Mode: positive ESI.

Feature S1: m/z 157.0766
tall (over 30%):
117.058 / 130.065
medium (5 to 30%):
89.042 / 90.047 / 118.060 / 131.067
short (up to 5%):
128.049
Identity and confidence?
C10H9N2+; most likely C10H8N2 as [M+H]+. No structure assigned. Class: Indoles and derivatives. (p = 1.00). Eluted at 272 s.
Structure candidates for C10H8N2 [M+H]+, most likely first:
21% Indole-3-acetonitrile, N#CCc1c[nH]c2ccccc12
79% none of these
Annotated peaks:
m/z 117.058 C8H7N+•
m/z 128.049 C9H6N+ loss of CH3N
m/z 130.065 C9H8N+ loss of HCN

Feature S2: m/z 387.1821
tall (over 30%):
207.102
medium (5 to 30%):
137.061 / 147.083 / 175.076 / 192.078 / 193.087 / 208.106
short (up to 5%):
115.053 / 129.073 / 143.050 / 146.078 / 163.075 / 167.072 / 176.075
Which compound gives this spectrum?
Composition C22H27O6+; not identified further. (p = 1.00). Eluted at 285 s.
Annotated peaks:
m/z 137.061 C8H9O2+
m/z 163.075 C10H11O2+
m/z 167.072 C9H11O3+
m/z 175.076 C11H11O2+
m/z 193.087 C11H13O3+
m/z 207.102 C12H15O3+

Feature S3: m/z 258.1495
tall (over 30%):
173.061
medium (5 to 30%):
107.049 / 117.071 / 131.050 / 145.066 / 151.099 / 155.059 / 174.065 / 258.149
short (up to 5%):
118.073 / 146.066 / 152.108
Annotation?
Composition C16H20NO2+; not identified further. (p = 1.00). Eluted at 313 s.
Annotated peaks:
m/z 107.049 C7H7O+
m/z 117.071 C9H9+
m/z 131.050 C9H7O+
m/z 145.066 C10H9O+
m/z 152.108 C9H14NO+
m/z 173.061 C11H9O2+ loss of C5H11N
m/z 258.149 precursor

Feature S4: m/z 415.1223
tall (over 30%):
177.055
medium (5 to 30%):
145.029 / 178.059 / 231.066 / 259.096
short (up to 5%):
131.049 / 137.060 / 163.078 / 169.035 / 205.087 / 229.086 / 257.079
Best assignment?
Unknown. Eluted at 321 s.

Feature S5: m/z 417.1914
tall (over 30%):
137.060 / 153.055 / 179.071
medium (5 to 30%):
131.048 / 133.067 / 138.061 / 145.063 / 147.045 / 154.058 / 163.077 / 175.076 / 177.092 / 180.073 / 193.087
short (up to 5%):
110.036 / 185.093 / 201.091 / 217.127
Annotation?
Composition C23H29O7+; not identified further. Class: Diarylheptanoids. (p = 1.00). Eluted at 297 s.
Annotated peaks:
m/z 137.060 C8H9O2+
m/z 147.045 C9H7O2+
m/z 153.055 C8H9O3+
m/z 163.077 C10H11O2+
m/z 175.076 C11H11O2+
m/z 177.092 C11H13O2+
m/z 179.071 C10H11O3+
m/z 193.087 C11H13O3+

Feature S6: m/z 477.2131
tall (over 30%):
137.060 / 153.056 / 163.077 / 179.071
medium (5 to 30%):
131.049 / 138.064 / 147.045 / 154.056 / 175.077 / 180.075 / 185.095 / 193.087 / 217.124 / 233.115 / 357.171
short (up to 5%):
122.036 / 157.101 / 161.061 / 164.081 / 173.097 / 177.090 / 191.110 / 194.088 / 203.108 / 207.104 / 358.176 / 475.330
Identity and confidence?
C25H33O9+; most likely C25H32O9 as [M+H]+. No structure assigned. Class: Diarylheptanoids. (p = 1.00). Eluted at 332 s.
Structure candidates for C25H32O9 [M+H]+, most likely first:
46% COc1cc(CCC(CC(CCc2cc(O)c(O)c(OC)c2)OC(C)=O)OC(C)=O)ccc1O
54% none of these
Annotated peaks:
m/z 131.049 C9H7O+
m/z 137.060 C8H9O2+
m/z 147.045 C9H7O2+
m/z 153.056 C8H9O3+
m/z 163.077 C10H11O2+
m/z 179.071 C10H11O3+
m/z 193.087 C11H13O3+
m/z 207.104 C12H15O3+
m/z 217.124 C14H17O2+
m/z 357.171 C21H25O5+

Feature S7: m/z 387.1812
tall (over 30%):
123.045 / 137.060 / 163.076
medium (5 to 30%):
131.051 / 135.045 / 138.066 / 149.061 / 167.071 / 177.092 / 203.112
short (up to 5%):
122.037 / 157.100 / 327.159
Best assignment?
Composition C22H27O6+; not identified further. Class: Diarylheptanoids. (p = 1.00). Eluted at 334 s.
Structure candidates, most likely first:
9% COc1cc(CCC(C=CCCc2ccc(O)c(O)c2)OC(C)=O)ccc1O as [M+H]+ (in silico)
3% COc1cc(CCC(CC(O)CCc2ccc(O)c(O)c2)OC(C)=O)ccc1O as [M+H-H2O]+ (in silico)
88% none of these
Annotated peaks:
m/z 123.045 C7H7O2+
m/z 135.045 C8H7O2+
m/z 137.060 C8H9O2+
m/z 149.061 C9H9O2+
m/z 163.076 C10H11O2+
m/z 167.071 C9H11O3+
m/z 177.092 C11H13O2+

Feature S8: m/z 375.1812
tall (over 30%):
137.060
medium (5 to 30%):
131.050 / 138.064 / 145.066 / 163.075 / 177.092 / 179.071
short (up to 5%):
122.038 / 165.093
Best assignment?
[M+H]+ of Hexahydrocurcumin (C21H26O6); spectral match. COc1cc(CCC(=O)CC(O)CCc2ccc(O)c(OC)c2)ccc1O. Belongs to Phenylpropanoids and polyketides > Diarylheptanoids. Eluted at 289 s.
Annotated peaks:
m/z 131.050 C9H7O+
m/z 137.060 C8H9O2+ (*Cc1ccc(O)c(OC)c1)
m/z 145.066 C10H9O+
m/z 163.075 C10H11O2+
m/z 165.093 C10H13O2+
m/z 177.092 C11H13O2+
m/z 179.071 C10H11O3+

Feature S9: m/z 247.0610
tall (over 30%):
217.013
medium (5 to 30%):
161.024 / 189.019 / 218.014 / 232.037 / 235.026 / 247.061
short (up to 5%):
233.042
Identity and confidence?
C13H10O5, seen as [M+H]+. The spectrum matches Isopimpinellin, COc1c2ccoc2c(OC)c2oc(=O)ccc12 (MSI level 2). Compound class: Phenylpropanoids and polyketides > Coumarins and derivatives. Eluted at 313 s.
Annotated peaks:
m/z 161.024 C9H5O3+ loss of C4H6O2
m/z 232.037 C12H8O5+•
m/z 247.061 precursor

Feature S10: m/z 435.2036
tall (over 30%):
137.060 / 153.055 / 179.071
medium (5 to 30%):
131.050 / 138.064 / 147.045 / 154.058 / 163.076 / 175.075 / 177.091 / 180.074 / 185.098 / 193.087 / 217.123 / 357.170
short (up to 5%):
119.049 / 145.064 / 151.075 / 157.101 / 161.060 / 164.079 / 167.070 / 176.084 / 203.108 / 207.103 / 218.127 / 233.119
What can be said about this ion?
C23H31O8+; most likely C23H30O8 as [M+H]+. No structure assigned. Class: Diarylheptanoids. (p = 0.99). Eluted at 297 s.
Annotated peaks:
m/z 131.050 C9H7O+
m/z 137.060 C8H9O2+
m/z 147.045 C9H7O2+
m/z 153.055 C8H9O3+
m/z 161.060 C10H9O2+
m/z 163.076 C10H11O2+
m/z 175.075 C11H11O2+
m/z 177.091 C11H13O2+
m/z 179.071 C10H11O3+
m/z 185.098 C13H13O+
m/z 193.087 C11H13O3+
m/z 203.108 C13H15O2+
m/z 217.123 C14H17O2+
m/z 357.170 C21H25O5+ loss of C2H6O3

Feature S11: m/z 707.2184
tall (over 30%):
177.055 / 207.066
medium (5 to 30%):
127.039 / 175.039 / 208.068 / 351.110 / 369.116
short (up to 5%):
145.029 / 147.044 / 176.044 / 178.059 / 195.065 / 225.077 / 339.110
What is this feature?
Level 3: related to the [M+H-H2O]+ ion of Sibiricose A6, COc1cc(C=CC(=O)OC2C(O)C(CO)OC2(CO)OC2OC(CO)C(O)C(O)C2O)cc(OC)c1O, with +C10H8O3 (+176.0473 Da). That gives C33H39O17+. The link is tentative. Eluted at 271 s.
Annotated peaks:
m/z 127.039 C6H7O3+
m/z 147.044 C9H7O2+
m/z 175.039 C10H7O3+
m/z 207.066 C11H11O4+
m/z 225.077 C11H13O5+

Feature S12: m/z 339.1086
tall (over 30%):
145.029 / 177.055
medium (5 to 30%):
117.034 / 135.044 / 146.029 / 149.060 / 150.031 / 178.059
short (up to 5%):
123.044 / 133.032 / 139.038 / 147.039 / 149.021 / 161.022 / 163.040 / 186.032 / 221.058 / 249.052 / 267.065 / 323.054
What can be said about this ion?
Composition C16H19O8+; not identified further. Class: Cinnamic acids and derivatives. (p = 0.99). Eluted at 269 s.
Annotated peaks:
m/z 117.034 C8H5O+
m/z 123.044 C7H7O2+
m/z 145.029 C9H5O2+
m/z 149.060 C9H9O2+
m/z 163.040 C9H7O3+
m/z 177.055 C10H9O3+

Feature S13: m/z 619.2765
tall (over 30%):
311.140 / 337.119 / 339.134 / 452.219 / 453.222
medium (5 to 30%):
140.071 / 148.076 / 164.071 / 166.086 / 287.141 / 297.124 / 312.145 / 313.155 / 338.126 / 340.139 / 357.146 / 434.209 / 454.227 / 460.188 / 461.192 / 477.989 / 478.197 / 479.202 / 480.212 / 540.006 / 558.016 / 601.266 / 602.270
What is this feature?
C33H39N4O8+; most likely C33H38N4O8 as [M+H]+. No structure assigned. Class: Tetrapyrroles and derivatives. (p = 0.95). Eluted at 266 s.
Structure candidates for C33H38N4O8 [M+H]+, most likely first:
17% C=CC1=C(C)C(Cc2[nH]c(C3c4[nH]c(CC5NC(=O)C(C)=C5CCO)c(C)c4C(=O)C3C(=O)O)c(CCC(=O)O)c2C)NC1=O (in silico)
83% none of these
Annotated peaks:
m/z 140.071 C7H10NO2+
m/z 148.076 C9H10NO+
m/z 164.071 C9H10NO2+
m/z 166.086 C9H12NO2+
m/z 287.141 C16H19N2O3+
m/z 297.124 C17H17N2O3+
m/z 311.140 C18H19N2O3+
m/z 313.155 C18H21N2O3+
m/z 337.119 C19H17N2O4+
m/z 338.126 C16H20NO7+
m/z 339.134 C19H19N2O4+
m/z 357.146 C19H21N2O5+
m/z 434.209 C25H28N3O4+
m/z 452.219 C25H30N3O5+
m/z 460.188 C26H26N3O5+
m/z 478.197 C26H28N3O6+
m/z 601.266 C33H37N4O7+ loss of H2O

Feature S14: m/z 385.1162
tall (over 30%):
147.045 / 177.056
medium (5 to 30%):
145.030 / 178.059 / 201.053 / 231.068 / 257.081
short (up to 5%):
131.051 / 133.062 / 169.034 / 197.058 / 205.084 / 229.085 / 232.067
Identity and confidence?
Unassigned. Eluted at 317 s.

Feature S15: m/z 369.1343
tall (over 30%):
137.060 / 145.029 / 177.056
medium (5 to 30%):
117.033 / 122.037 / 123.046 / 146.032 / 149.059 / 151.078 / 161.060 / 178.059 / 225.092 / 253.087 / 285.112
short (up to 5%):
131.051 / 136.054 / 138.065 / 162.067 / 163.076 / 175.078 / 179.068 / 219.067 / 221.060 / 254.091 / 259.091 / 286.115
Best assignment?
Neutral formula C21H20O6 ([M+H]+); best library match curcumin, SMILES COc1cc(C=CC(=O)CC(=O)C=Cc2ccc(O)c(OC)c2)ccc1O. Ambiguous: COc1cc(C=CC(=O)C=C(O)C=Cc2ccc(O)c(OC)c2)ccc1O fits too. Belongs to Phenylpropanoids and polyketides / Diarylheptanoids. Eluted at 307 s.
Annotated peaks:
m/z 117.033 C8H5O+
m/z 137.060 C8H9O2+
m/z 145.029 C9H5O2+
m/z 149.059 C9H9O2+
m/z 161.060 C10H9O2+
m/z 177.056 C10H9O3+
m/z 219.067 C12H11O4+
m/z 221.060 C15H9O2+
m/z 225.092 C15H13O2+
m/z 253.087 C16H13O3+
m/z 285.112 C17H17O4+ loss of C4H4O2

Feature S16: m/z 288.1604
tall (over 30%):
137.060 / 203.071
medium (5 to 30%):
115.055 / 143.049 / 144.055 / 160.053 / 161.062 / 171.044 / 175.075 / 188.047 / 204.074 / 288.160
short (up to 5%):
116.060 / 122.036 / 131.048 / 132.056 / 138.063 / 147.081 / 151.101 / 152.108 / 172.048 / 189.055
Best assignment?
Composition C17H22NO3+; not identified further. Class: Phenols. (p = 1.00). Eluted at 318 s.
Annotated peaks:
m/z 115.055 C9H7+
m/z 137.060 C8H9O2+
m/z 143.049 C10H7O+
m/z 147.081 C10H11O+
m/z 160.053 C10H8O2+•
m/z 171.044 C11H7O2+
m/z 175.075 C11H11O2+
m/z 203.071 C12H11O3+ loss of C5H11N
m/z 288.160 precursor

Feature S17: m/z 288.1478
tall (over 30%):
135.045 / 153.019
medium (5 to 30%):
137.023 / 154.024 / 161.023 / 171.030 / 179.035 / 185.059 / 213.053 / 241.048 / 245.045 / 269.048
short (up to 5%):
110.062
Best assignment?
Unknown. Eluted at 273 s.

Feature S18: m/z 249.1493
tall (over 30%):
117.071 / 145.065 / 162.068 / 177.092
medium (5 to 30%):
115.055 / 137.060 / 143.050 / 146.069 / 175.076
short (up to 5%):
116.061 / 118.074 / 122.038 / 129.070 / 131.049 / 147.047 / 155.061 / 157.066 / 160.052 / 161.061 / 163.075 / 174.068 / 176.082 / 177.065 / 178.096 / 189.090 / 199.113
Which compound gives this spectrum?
Composition C15H21O3+; not identified further. Class: Phenols. (p = 1.00). Eluted at 287 s.
Annotated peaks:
m/z 115.055 C9H7+
m/z 117.071 C9H9+
m/z 137.060 C8H9O2+
m/z 145.065 C10H9O+
m/z 162.068 C10H10O2+•
m/z 175.076 C11H11O2+ loss of C4H10O
m/z 177.092 C11H13O2+ loss of C4H8O

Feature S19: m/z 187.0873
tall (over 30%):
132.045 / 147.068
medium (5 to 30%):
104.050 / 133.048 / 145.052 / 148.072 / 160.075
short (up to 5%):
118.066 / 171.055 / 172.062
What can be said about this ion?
C11H11N2O+; most likely C11H10N2O as [M+H]+. No structure assigned. Class: Indoles and derivatives. (p = 0.99). Eluted at 297 s.
Structure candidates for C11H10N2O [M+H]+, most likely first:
44% 2-(5-methoxy-1H-indol-3-yl)acetonitrile, COc1ccc2[nH]cc(CC#N)c2c1
13% COc1ccc2c(CC#N)c[nH]c2c1
4% Caulilexin C, COn1cc(CC#N)c2ccccc21
4% COc1cccc2[nH]cc(CC#N)c12
35% none of these
Annotated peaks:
m/z 104.050 C7H6N+ loss of C4H5NO
m/z 132.045 C8H6NO+ loss of C3H5N
m/z 147.068 C9H9NO+•

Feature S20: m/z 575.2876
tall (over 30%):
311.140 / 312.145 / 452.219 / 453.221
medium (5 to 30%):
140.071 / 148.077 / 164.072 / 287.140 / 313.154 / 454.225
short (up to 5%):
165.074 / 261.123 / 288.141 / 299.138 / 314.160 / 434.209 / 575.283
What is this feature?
Unknown. Eluted at 272 s.

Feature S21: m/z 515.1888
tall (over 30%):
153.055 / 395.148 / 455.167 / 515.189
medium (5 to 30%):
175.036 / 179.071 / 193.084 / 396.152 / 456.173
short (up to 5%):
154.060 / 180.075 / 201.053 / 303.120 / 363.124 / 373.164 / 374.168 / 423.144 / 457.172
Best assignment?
Composition C25H32NaO10+; not identified further. Class: Diarylheptanoids. (p = 0.99). Eluted at 305 s.
Annotated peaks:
m/z 153.055 C8H9O3+
m/z 179.071 C10H11O3+
m/z 193.084 C9H14NaO3+
m/z 201.053 C10H10NaO3+
m/z 303.120 C15H20NaO5+
m/z 363.124 C22H19O5+
m/z 373.164 C19H26NaO6+
m/z 395.148 C21H24NaO6+
m/z 455.167 C23H28NaO8+ loss of C2H4O2
m/z 515.189 precursor

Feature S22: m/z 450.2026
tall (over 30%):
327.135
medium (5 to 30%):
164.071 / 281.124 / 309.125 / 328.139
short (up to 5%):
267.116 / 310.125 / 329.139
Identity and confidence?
Not annotated. Eluted at 286 s.

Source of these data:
Source given for the study: food metagenome
Acquired on: maXis
Food category: food_source_plant
Material: Mushrooms_cooked_from_fresh_NS_as_to_fat_added_in_cooking
Extract: ethanol-water (19:1)
Method: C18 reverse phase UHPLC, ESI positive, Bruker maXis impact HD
Setting: solid material, frozen
Data set: GFOP - Food - Beverage - Data set 1
